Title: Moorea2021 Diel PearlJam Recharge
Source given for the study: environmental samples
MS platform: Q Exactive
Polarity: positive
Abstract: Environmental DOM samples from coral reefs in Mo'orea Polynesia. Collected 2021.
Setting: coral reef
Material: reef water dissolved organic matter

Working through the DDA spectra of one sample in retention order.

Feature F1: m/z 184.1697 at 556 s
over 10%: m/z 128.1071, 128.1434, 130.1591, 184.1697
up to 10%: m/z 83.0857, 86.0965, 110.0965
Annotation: C11H22NO+; most likely C11H21NO as [M+H]+. No structure assigned. (p = 0.98).
Peak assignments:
  184.1697 precursor
  130.1591 C8H20N+
  128.1434 C8H18N+
  128.1071 C7H14NO+
  110.0965 C7H12N+
  83.0857 C6H11+
Structure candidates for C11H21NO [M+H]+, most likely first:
  N,N-dibutylprop-2-enamide, C=CC(=O)N(CCCC)CCCC, p=0.14
  something else, p=0.86

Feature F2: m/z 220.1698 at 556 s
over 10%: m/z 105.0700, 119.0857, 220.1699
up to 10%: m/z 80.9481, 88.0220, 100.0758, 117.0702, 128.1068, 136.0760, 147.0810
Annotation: Composition C14H22NO+; not identified further. (p = 1.00).
Peak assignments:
  220.1699 precursor
  147.0810 C10H11O+
  119.0857 C9H11+
  117.0702 C9H9+
  105.0700 C8H9+

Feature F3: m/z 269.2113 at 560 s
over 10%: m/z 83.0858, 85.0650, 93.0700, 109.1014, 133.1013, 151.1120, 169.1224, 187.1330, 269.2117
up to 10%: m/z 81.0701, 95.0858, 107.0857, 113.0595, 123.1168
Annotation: Composition C16H29O3+; not identified further. (p = 0.99).
Peak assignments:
  269.2117 precursor
  187.1330 C10H19O3+
  169.1224 C10H17O2+
  151.1120 C10H15O+
  133.1013 C10H13+
  123.1168 C9H15+
  113.0595 C6H9O2+
  109.1014 C8H13+
  107.0857 C8H11+
  95.0858 C7H11+
  93.0700 C7H9+
  85.0650 C5H9O+
  83.0858 C6H11+
  81.0701 C6H9+

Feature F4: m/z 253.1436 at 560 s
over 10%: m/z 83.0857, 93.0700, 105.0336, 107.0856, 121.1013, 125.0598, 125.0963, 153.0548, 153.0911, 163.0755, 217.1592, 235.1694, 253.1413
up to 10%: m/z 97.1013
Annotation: Composition C14H21O4+; not identified further. (p = 0.99).
Peak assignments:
  253.1413 precursor
  163.0755 C10H11O2+
  153.0911 C9H13O2+
  153.0548 C8H9O3+
  125.0963 C8H13O+
  125.0598 C7H9O2+
  121.1013 C9H13+
  107.0856 C8H11+
  105.0336 C7H5O+
  97.1013 C7H13+
  93.0700 C7H9+
  83.0857 C6H11+

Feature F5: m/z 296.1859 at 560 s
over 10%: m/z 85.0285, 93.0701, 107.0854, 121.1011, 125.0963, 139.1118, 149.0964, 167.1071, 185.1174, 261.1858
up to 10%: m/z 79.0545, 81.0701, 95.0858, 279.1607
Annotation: Composition C16H26NO4+; not identified further. (p = 1.00).
Peak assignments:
  185.1174 C10H17O3+
  167.1071 C10H15O2+
  149.0964 C10H13O+
  139.1118 C9H15O+
  125.0963 C8H13O+
  121.1011 C9H13+
  107.0854 C8H11+
  95.0858 C7H11+
  93.0701 C7H9+
  85.0285 C4H5O2+
  81.0701 C6H9+
  79.0545 C6H7+
